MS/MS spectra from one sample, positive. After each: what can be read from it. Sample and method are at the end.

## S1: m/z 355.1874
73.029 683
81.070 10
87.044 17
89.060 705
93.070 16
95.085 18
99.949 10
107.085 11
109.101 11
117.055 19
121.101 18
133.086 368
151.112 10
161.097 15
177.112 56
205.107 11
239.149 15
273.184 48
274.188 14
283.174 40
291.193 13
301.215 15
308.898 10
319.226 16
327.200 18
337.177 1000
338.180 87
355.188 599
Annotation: Likely formula C20H28O4 ([M+Na]+, ion C20H28NaO4+). Estimated probability 0.97. Eluted at 191 s.
Annotated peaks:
  m/z 73.029 C3H5O2+
  m/z 273.184 C18H25O2+ loss of C2H3NaO2
  m/z 337.177 C20H26NaO3+ loss of H2O
  m/z 355.188 C20H28NaO4+ (precursor)

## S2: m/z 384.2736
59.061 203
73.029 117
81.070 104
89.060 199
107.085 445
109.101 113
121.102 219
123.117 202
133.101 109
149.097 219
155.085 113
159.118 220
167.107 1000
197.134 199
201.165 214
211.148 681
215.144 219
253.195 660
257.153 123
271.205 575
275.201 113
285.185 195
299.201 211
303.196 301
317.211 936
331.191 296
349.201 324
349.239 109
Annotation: Likely formula C21H34O5 ([M+NH4]+, ion C21H38NO5+). Estimated probability 0.92. Eluted at 205 s.
Annotated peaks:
  m/z 73.029 C3H5O2+
  m/z 81.070 C6H9+
  m/z 107.085 C8H11+
  m/z 109.101 C8H13+
  m/z 121.102 C9H13+
  m/z 123.117 C9H15+
  m/z 133.101 C10H13+
  m/z 149.097 C10H13O+
  m/z 155.085 C12H11+
  m/z 159.118 C12H15+
  m/z 167.107 C10H15O2+
  m/z 211.148 C16H19+
  m/z 253.195 C19H25+
  m/z 271.205 C19H27O+
  m/z 275.201 C18H27O2+
  m/z 285.185 C19H25O2+ loss of C2H13NO3
  m/z 299.201 C20H27O2+ loss of CH11NO3
  m/z 303.196 C19H27O3+ loss of C2H11NO2
  m/z 317.211 C20H29O3+ loss of CH9NO2

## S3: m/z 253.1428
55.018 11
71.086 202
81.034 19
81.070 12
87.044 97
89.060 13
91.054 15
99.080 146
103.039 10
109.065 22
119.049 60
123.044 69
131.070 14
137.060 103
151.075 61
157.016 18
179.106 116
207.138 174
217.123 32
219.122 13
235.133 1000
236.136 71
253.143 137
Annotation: Likely formula C14H20O4 ([M+H]+, ion C14H21O4+). Estimated probability 0.97. Eluted at 208 s.
Annotated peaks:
  m/z 71.086 C5H11+
  m/z 87.044 C4H7O2+
  m/z 99.080 C6H11O+
  m/z 119.049 C8H7O+
  m/z 123.044 C7H7O2+
  m/z 137.060 C8H9O2+
  m/z 151.075 C9H11O2+
  m/z 179.106 C11H15O2+ loss of C3H6O2
  m/z 207.138 C13H19O2+ loss of CH2O2
  m/z 235.133 C14H19O3+ loss of H2O
  m/z 253.143 C14H21O4+ (precursor)

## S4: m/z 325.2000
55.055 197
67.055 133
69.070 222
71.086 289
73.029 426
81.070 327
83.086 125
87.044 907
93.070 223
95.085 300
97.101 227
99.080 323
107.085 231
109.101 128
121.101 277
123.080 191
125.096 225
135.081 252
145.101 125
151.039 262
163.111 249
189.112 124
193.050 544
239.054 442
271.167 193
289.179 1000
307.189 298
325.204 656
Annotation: No confident match or formula. Eluted at 202 s.

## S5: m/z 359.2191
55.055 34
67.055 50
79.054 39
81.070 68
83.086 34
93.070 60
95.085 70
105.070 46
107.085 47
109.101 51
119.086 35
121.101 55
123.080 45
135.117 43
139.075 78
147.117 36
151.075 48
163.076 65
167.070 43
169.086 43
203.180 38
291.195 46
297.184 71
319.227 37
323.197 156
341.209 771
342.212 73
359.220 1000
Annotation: Likely formula C20H32O4 ([M+Na]+, ion C20H32NaO4+). Estimated probability 1.00. Eluted at 191 s.
Candidates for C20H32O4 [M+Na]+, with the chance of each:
  PGB1, CCCCCC(O)C=CC1=C(CCCCCCC(=O)O)C(=O)CC1, p=30%
  CC(C)=CCCC(=CCCC(C)=CCCC(=CCO)CO)C(=O)O, p=7%
  not listed, p=63%
Annotated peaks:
  m/z 55.055 C4H7+
  m/z 67.055 C5H7+
  m/z 79.054 C6H7+
  m/z 81.070 C6H9+
  m/z 83.086 C6H11+
  m/z 93.070 C7H9+
  m/z 95.085 C7H11+
  m/z 105.070 C8H9+
  m/z 107.085 C8H11+
  m/z 109.101 C8H13+
  m/z 119.086 C9H11+
  m/z 121.101 C9H13+
  m/z 123.080 C8H11O+
  m/z 135.117 C10H15+
  m/z 139.075 C8H11O2+
  m/z 147.117 C11H15+
  m/z 151.075 C9H11O2+
  m/z 163.076 C10H11O2+
  m/z 167.070 C9H11O3+
  m/z 169.086 C9H13O3+
  m/z 203.180 C15H23+
  m/z 291.195 C18H27O3+ loss of C2H5NaO
  m/z 319.227 C20H31O3+ loss of HNaO
  m/z 341.209 C20H30NaO3+ loss of H2O
  m/z 359.220 C20H32NaO4+ (precursor)

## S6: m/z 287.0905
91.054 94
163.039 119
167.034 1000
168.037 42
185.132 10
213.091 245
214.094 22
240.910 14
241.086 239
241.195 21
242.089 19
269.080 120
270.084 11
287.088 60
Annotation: Likely formula C16H14O5 ([M+H]+, ion C16H15O5+). Estimated probability 1.00. Eluted at 192 s.
Candidates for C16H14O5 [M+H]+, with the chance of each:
  3,5,7-trihydroxy-6-methyl-2-phenyl-2,3-dihydrochromen-4-one, Cc1c(O)cc2c(c1O)C(=O)C(O)C(c1ccccc1)O2, p=12%
  4,5-dihydroxy-7-methoxy-2-phenyl-4H-chromen-3-one, COc1cc(O)c2c(c1)OC(c1ccccc1)C(=O)C2O, p=3%
  not listed, p=85%
Annotated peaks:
  m/z 91.054 C7H7+
  m/z 163.039 C9H7O3+
  m/z 167.034 C8H7O4+
  m/z 213.091 C14H13O2+ loss of C2H2O3
  m/z 241.086 C15H13O3+ loss of CH2O2
  m/z 269.080 C16H13O4+ loss of H2O
  m/z 287.088 C16H15O5+ (precursor)

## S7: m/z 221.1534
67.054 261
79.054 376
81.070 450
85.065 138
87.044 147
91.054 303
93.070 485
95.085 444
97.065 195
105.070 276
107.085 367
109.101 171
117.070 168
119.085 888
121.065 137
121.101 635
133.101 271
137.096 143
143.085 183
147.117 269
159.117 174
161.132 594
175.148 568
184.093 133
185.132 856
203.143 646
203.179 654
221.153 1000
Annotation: Composition C14H21O2+; not identified further. Estimated probability 1.00. Eluted at 202 s.
Annotated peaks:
  m/z 67.054 C5H7+
  m/z 79.054 C6H7+
  m/z 81.070 C6H9+
  m/z 85.065 C5H9O+
  m/z 87.044 C4H7O2+
  m/z 91.054 C7H7+
  m/z 93.070 C7H9+
  m/z 95.085 C7H11+
  m/z 97.065 C6H9O+
  m/z 105.070 C8H9+
  m/z 107.085 C8H11+
  m/z 109.101 C8H13+
  m/z 117.070 C9H9+
  m/z 119.085 C9H11+
  m/z 121.065 C8H9O+
  m/z 121.101 C9H13+
  m/z 133.101 C10H13+ loss of C4H8O2
  m/z 137.096 C9H13O+ loss of C5H8O
  m/z 143.085 C11H11+ loss of C3H10O2
  m/z 147.117 C11H15+ loss of C3H6O2
  m/z 159.117 C12H15+ loss of C2H6O2
  m/z 161.132 C12H17+ loss of C2H4O2
  m/z 175.148 C13H19+ loss of CH2O2
  m/z 185.132 C14H17+ loss of 2 H2O
  m/z 203.143 C14H19O+ loss of H2O
  m/z 221.153 C14H21O2+ (precursor)

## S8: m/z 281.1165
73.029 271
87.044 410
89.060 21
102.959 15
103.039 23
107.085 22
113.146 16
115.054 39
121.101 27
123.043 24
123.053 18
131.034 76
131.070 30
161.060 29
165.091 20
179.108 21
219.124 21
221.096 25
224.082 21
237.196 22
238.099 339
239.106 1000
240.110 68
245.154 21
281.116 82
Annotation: Composition C18H17O3+; not identified further. Estimated probability 0.98. Eluted at 192 s.
Annotated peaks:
  m/z 73.029 C3H5O2+
  m/z 87.044 C4H7O2+
  m/z 238.099 C16H14O2+•
  m/z 239.106 C16H15O2+ loss of C2H2O
  m/z 281.116 C18H17O3+ (precursor)

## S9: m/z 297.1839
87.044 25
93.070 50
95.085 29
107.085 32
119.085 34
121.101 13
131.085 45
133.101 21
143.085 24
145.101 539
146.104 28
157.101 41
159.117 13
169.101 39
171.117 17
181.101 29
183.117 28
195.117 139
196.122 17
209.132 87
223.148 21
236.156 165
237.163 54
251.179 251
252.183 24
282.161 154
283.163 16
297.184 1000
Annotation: Composition C20H25O2+; not identified further. Likely class: Prenol lipids. Estimated probability 1.00. Eluted at 191 s.
Annotated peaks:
  m/z 87.044 C4H7O2+
  m/z 93.070 C7H9+
  m/z 95.085 C7H11+
  m/z 107.085 C8H11+
  m/z 119.085 C9H11+
  m/z 131.085 C10H11+
  m/z 143.085 C11H11+
  m/z 145.101 C11H13+
  m/z 157.101 C12H13+
  m/z 169.101 C13H13+
  m/z 181.101 C14H13+
  m/z 183.117 C14H15+
  m/z 195.117 C15H15+
  m/z 209.132 C16H17+ loss of C4H8O2
  m/z 236.156 C18H20+•
  m/z 237.163 C18H21+ loss of C2H4O2
  m/z 251.179 C19H23+ loss of CH2O2
  m/z 282.161 C19H22O2+•
  m/z 297.184 C20H25O2+ (precursor)

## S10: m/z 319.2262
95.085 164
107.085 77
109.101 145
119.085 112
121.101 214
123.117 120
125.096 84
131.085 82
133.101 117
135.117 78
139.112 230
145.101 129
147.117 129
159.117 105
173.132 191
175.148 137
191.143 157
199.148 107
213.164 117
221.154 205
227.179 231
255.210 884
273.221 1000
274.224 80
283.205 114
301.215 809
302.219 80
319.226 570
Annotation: Composition C20H31O3+; not identified further. Likely class: Prenol lipids. Estimated probability 1.00. Eluted at 191 s.
Annotated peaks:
  m/z 95.085 C7H11+
  m/z 107.085 C8H11+
  m/z 109.101 C8H13+
  m/z 119.085 C9H11+
  m/z 121.101 C9H13+
  m/z 123.117 C9H15+
  m/z 125.096 C8H13O+
  m/z 131.085 C10H11+
  m/z 133.101 C10H13+
  m/z 135.117 C10H15+
  m/z 139.112 C9H15O+
  m/z 145.101 C11H13+
  m/z 147.117 C11H15+
  m/z 159.117 C12H15+
  m/z 173.132 C13H17+
  m/z 175.148 C13H19+
  m/z 191.143 C13H19O+
  m/z 199.148 C15H19+
  m/z 213.164 C16H21+
  m/z 221.154 C14H21O2+ loss of C6H10O
  m/z 227.179 C17H23+ loss of C3H8O3
  m/z 255.210 C19H27+ loss of CH2O2 + H2O
  m/z 273.221 C19H29O+ loss of CH2O2
  m/z 283.205 C20H27O+ loss of 2 H2O
  m/z 301.215 C20H29O2+ loss of H2O
  m/z 319.226 C20H31O3+ (precursor)

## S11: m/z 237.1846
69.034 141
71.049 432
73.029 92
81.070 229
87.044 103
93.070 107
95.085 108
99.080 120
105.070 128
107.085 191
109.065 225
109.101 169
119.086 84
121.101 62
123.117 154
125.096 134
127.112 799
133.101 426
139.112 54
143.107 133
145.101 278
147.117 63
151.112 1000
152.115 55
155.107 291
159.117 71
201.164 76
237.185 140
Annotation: Composition C15H25O2+; not identified further. Estimated probability 1.00. Eluted at 210 s.
Annotated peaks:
  m/z 69.034 C4H5O+
  m/z 71.049 C4H7O+
  m/z 73.029 C3H5O2+
  m/z 81.070 C6H9+
  m/z 87.044 C4H7O2+
  m/z 93.070 C7H9+
  m/z 95.085 C7H11+
  m/z 99.080 C6H11O+
  m/z 105.070 C8H9+
  m/z 107.085 C8H11+
  m/z 109.065 C7H9O+
  m/z 109.101 C8H13+
  m/z 119.086 C9H11+
  m/z 121.101 C9H13+
  m/z 123.117 C9H15+
  m/z 125.096 C8H13O+
  m/z 127.112 C8H15O+
  m/z 133.101 C10H13+
  m/z 139.112 C9H15O+ loss of C6H10O
  m/z 143.107 C8H15O2+ loss of C7H10
  m/z 147.117 C11H15+ loss of C4H10O2
  m/z 151.112 C10H15O+ loss of C5H10O
  m/z 155.107 C9H15O2+ loss of C6H10
  m/z 159.117 C12H15+ loss of C3H10O2
  m/z 201.164 C15H21+ loss of 2 H2O
  m/z 237.185 C15H25O2+ (precursor)

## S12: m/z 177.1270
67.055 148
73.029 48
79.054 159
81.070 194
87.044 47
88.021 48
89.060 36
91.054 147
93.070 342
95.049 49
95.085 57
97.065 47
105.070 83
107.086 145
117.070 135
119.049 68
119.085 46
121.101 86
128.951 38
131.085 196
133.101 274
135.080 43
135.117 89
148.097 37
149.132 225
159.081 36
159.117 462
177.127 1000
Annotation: Composition C12H17O+; not identified further. Estimated probability 1.00. Eluted at 195 s.
Annotated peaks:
  m/z 67.055 C5H7+
  m/z 79.054 C6H7+ loss of C6H10O
  m/z 81.070 C6H9+ loss of C6H8O
  m/z 91.054 C7H7+ loss of C5H10O
  m/z 93.070 C7H9+ loss of C5H8O
  m/z 95.049 C6H7O+ loss of C6H10
  m/z 95.085 C7H11+ loss of C5H6O
  m/z 97.065 C6H9O+ loss of C6H8
  m/z 105.070 C8H9+ loss of C4H8O
  m/z 107.086 C8H11+ loss of C4H6O
  m/z 117.070 C9H9+ loss of C3H8O
  m/z 119.049 C8H7O+ loss of C4H10
  m/z 119.085 C9H11+ loss of C3H6O
  m/z 121.101 C9H13+ loss of C3H4O
  m/z 131.085 C10H11+ loss of C2H6O
  m/z 133.101 C10H13+ loss of C2H4O
  m/z 135.080 C9H11O+ loss of C3H6
  m/z 135.117 C10H15+ loss of C2H2O
  m/z 149.132 C11H17+ loss of CO
  m/z 159.117 C12H15+ loss of H2O
  m/z 177.127 C12H17O+ (precursor)

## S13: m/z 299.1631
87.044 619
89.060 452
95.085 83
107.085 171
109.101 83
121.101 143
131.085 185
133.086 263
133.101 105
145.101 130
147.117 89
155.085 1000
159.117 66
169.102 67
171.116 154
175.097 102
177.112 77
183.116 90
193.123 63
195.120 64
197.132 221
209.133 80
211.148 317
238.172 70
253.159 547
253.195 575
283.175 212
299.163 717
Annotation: Composition C19H23O3+; not identified further. Estimated probability 1.00. Eluted at 194 s.
Candidates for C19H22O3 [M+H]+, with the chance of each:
  CC(=O)c1ccc2c(c1)C1C(=O)OCC3(C)CCCC2(C)C13, p=7%
  CC(C)c1ccc2c(c1)C(=O)CC1C3(C)CCCC21OC3=O, p=4%
  not listed, p=89%
Annotated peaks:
  m/z 87.044 C4H7O2+
  m/z 95.085 C7H11+
  m/z 107.085 C8H11+
  m/z 109.101 C8H13+
  m/z 121.101 C9H13+
  m/z 131.085 C10H11+
  m/z 133.101 C10H13+
  m/z 145.101 C11H13+
  m/z 147.117 C11H15+
  m/z 155.085 C12H11+
  m/z 159.117 C12H15+
  m/z 169.102 C13H13+
  m/z 171.116 C13H15+
  m/z 183.116 C14H15+
  m/z 193.123 C12H17O2+
  m/z 197.132 C15H17+
  m/z 209.133 C16H17+ loss of C3H6O3
  m/z 211.148 C16H19+ loss of C3H4O3
  m/z 253.159 C18H21O+ loss of CH2O2
  m/z 299.163 C19H23O3+ (precursor)

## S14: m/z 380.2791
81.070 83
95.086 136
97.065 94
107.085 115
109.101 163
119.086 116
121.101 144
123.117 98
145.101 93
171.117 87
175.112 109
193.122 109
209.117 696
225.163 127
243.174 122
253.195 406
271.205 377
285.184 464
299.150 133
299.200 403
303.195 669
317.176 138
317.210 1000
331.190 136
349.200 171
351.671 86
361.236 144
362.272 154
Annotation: Likely formula C22H34O4 ([M+NH4]+, ion C22H38NO4+). Estimated probability 0.96. Eluted at 204 s.
Annotated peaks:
  m/z 81.070 C6H9+
  m/z 95.086 C7H11+
  m/z 97.065 C6H9O+
  m/z 107.085 C8H11+
  m/z 109.101 C8H13+
  m/z 119.086 C9H11+
  m/z 121.101 C9H13+
  m/z 123.117 C9H15+
  m/z 145.101 C11H13+
  m/z 171.117 C13H15+
  m/z 175.112 C12H15O+
  m/z 193.122 C12H17O2+
  m/z 209.117 C12H17O3+
  m/z 253.195 C19H25+
  m/z 271.205 C19H27O+
  m/z 285.184 C19H25O2+ loss of C3H13NO2
  m/z 299.200 C20H27O2+ loss of C2H11NO2
  m/z 303.195 C19H27O3+ loss of C3H11NO
  m/z 317.210 C20H29O3+ loss of C2H9NO

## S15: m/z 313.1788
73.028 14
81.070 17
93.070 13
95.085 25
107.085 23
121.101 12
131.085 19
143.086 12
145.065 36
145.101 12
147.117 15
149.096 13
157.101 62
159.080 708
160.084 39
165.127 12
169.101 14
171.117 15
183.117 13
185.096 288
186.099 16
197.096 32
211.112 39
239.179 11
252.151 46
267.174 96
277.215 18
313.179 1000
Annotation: Composition C20H25O3+; not identified further. Estimated probability 1.00. Eluted at 193 s.
Annotated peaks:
  m/z 145.065 C10H9O+
  m/z 157.101 C12H13+
  m/z 159.080 C11H11O+
  m/z 185.096 C13H13O+
  m/z 197.096 C14H13O+
  m/z 211.112 C15H15O+
  m/z 267.174 C19H23O+ loss of CH2O2
  m/z 313.179 C20H25O3+ (precursor)

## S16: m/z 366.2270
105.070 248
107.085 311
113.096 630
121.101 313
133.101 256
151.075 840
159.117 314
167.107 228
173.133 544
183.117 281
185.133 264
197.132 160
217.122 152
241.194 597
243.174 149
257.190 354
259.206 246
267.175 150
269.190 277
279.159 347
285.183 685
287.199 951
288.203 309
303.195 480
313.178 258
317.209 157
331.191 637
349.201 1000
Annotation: Likely formula C20H28O5 ([M+NH4]+, ion C20H32NO5+). Estimated probability 0.95. Eluted at 197 s.
Annotated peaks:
  m/z 105.070 C8H9+
  m/z 107.085 C8H11+
  m/z 113.096 C7H13O+
  m/z 121.101 C9H13+
  m/z 133.101 C10H13+
  m/z 151.075 C9H11O2+
  m/z 159.117 C12H15+
  m/z 167.107 C10H15O2+
  m/z 173.133 C13H17+
  m/z 183.117 C14H15+
  m/z 185.133 C14H17+
  m/z 197.132 C15H17+
  m/z 217.122 C14H17O2+
  m/z 241.194 C18H25+
  m/z 243.174 C17H23O+
  m/z 257.190 C18H25O+
  m/z 259.206 C18H27O+
  m/z 267.175 C19H23O+ loss of CH9NO4
  m/z 269.190 C19H25O+ loss of CH7NO4
  m/z 279.159 C16H23O4+ loss of C4H9NO
  m/z 303.195 C19H27O3+ loss of CH5NO2
  m/z 331.191 C20H27O4+ loss of H2O + NH3
  m/z 349.201 C20H29O5+ loss of NH3

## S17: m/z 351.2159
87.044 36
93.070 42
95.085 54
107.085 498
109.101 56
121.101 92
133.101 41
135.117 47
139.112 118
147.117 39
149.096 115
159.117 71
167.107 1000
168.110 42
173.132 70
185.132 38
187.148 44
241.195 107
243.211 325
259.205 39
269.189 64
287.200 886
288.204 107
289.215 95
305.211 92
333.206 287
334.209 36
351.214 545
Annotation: No confident match or formula. Eluted at 206 s.

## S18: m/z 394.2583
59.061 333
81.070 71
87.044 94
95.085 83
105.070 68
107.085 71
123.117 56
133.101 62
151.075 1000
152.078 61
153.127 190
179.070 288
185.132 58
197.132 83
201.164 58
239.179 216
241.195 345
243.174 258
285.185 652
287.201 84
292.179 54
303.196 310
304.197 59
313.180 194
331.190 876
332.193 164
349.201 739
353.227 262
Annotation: Likely formula C22H32O5 ([M+NH4]+, ion C22H36NO5+). Estimated probability 0.95. Eluted at 197 s.
Candidates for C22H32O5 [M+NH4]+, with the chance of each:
  CCOC1C=C(CCC2(C)C(C)CCC3(C)C(C(=O)O)=CCCC32)C(=O)O1, p=6%
  CCOC12CC3C(CCC4C(C)(C(=O)O)CCCC34C)C(C)C1=CC(=O)O2 (in silico), p=5%
  not listed, p=89%
Annotated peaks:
  m/z 81.070 C6H9+
  m/z 87.044 C4H7O2+
  m/z 95.085 C7H11+
  m/z 105.070 C8H9+
  m/z 107.085 C8H11+
  m/z 123.117 C9H15+
  m/z 133.101 C10H13+
  m/z 151.075 C9H11O2+
  m/z 153.127 C10H17O+
  m/z 179.070 C10H11O3+
  m/z 185.132 C14H17+
  m/z 197.132 C15H17+
  m/z 201.164 C15H21+
  m/z 241.195 C18H25+
  m/z 243.174 C17H23O+
  m/z 285.185 C19H25O2+
  m/z 287.201 C19H27O2+
  m/z 303.196 C19H27O3+ loss of C3H9NO2
  m/z 313.180 C20H25O3+ loss of C2H11NO2
  m/z 331.190 C20H27O4+ loss of C2H9NO
  m/z 349.201 C20H29O5+ loss of C2H7N

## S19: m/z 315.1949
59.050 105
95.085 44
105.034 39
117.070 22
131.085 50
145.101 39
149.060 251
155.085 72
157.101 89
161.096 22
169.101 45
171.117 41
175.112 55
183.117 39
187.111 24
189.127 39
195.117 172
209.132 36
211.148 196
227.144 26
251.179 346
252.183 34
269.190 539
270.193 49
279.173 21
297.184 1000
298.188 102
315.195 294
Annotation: Composition C20H27O3+; not identified further. Estimated probability 1.00. Eluted at 191 s.
Annotated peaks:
  m/z 59.050 C3H7O+
  m/z 95.085 C7H11+
  m/z 131.085 C10H11+
  m/z 149.060 C9H9O2+
  m/z 155.085 C12H11+
  m/z 157.101 C12H13+
  m/z 169.101 C13H13+
  m/z 171.117 C13H15+
  m/z 175.112 C12H15O+
  m/z 195.117 C15H15+
  m/z 211.148 C16H19+
  m/z 251.179 C19H23+ loss of CH2O2 + H2O
  m/z 269.190 C19H25O+ loss of CH2O2
  m/z 297.184 C20H25O2+ loss of H2O
  m/z 315.195 C20H27O3+ (precursor)

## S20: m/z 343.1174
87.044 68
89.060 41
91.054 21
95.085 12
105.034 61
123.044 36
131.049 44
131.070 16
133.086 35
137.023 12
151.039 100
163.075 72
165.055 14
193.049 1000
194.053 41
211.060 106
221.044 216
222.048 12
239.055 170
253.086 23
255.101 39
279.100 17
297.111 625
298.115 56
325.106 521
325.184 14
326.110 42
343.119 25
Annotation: Composition C19H19O6+; not identified further. Estimated probability 0.98. Eluted at 207 s.
Annotated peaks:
  m/z 87.044 C4H7O2+
  m/z 89.060 C4H9O2+
  m/z 105.034 C7H5O+
  m/z 131.049 C9H7O+
  m/z 151.039 C8H7O3+
  m/z 163.075 C10H11O2+
  m/z 193.049 C10H9O4+
  m/z 211.060 C10H11O5+
  m/z 221.044 C11H9O5+
  m/z 239.055 C11H11O6+
  m/z 297.111 C18H17O4+ loss of CH2O2
  m/z 325.106 C19H17O5+ loss of H2O
  m/z 343.119 C19H19O6+ (precursor)

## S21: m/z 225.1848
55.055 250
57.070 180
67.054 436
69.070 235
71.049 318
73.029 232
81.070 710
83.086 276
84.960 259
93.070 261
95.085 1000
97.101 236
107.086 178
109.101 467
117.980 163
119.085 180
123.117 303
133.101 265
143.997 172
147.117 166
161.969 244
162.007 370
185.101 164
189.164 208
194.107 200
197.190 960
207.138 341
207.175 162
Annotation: Composition C14H25O2+; not identified further. Estimated probability 0.94. Eluted at 206 s.
Annotated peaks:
  m/z 55.055 C4H7+
  m/z 57.070 C4H9+
  m/z 67.054 C5H7+
  m/z 69.070 C5H9+
  m/z 71.049 C4H7O+
  m/z 73.029 C3H5O2+
  m/z 81.070 C6H9+
  m/z 83.086 C6H11+
  m/z 93.070 C7H9+
  m/z 95.085 C7H11+
  m/z 97.101 C7H13+
  m/z 107.086 C8H11+
  m/z 109.101 C8H13+
  m/z 119.085 C9H11+
  m/z 123.117 C9H15+
  m/z 147.117 C11H15+ loss of C3H10O2
  m/z 189.164 C14H21+ loss of 2 H2O
  m/z 197.190 C13H25O+ loss of CO
  m/z 207.175 C14H23O+ loss of H2O

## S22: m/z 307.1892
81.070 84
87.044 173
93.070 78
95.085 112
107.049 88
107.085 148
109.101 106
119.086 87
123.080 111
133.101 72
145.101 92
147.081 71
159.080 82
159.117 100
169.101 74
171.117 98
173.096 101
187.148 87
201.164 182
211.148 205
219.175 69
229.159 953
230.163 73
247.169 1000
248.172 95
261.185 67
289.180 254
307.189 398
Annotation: Composition C18H27O4+; not identified further. Estimated probability 0.99. Eluted at 203 s.
Annotated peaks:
  m/z 81.070 C6H9+
  m/z 87.044 C4H7O2+
  m/z 93.070 C7H9+
  m/z 95.085 C7H11+
  m/z 107.049 C7H7O+
  m/z 107.085 C8H11+
  m/z 109.101 C8H13+
  m/z 119.086 C9H11+
  m/z 123.080 C8H11O+
  m/z 133.101 C10H13+
  m/z 145.101 C11H13+
  m/z 147.081 C10H11O+
  m/z 159.080 C11H11O+
  m/z 159.117 C12H15+
  m/z 171.117 C13H15+
  m/z 173.096 C12H13O+
  m/z 187.148 C14H19+
  m/z 201.164 C15H21+
  m/z 211.148 C16H19+ loss of C2H8O4
  m/z 219.175 C15H23O+ loss of C3H4O3
  m/z 229.159 C16H21O+ loss of C2H6O3
  m/z 247.169 C16H23O2+ loss of C2H4O2
  m/z 261.185 C17H25O2+ loss of CH2O2
  m/z 289.180 C18H25O3+ loss of H2O
  m/z 307.189 C18H27O4+ (precursor)

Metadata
Source given for the study: environmental samples
Mass spectrometer: Q Exactive
Preparation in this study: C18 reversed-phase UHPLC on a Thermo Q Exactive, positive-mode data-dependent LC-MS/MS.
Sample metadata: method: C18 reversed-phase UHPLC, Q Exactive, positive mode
Title: EMP 500 Metabolomics
Accession: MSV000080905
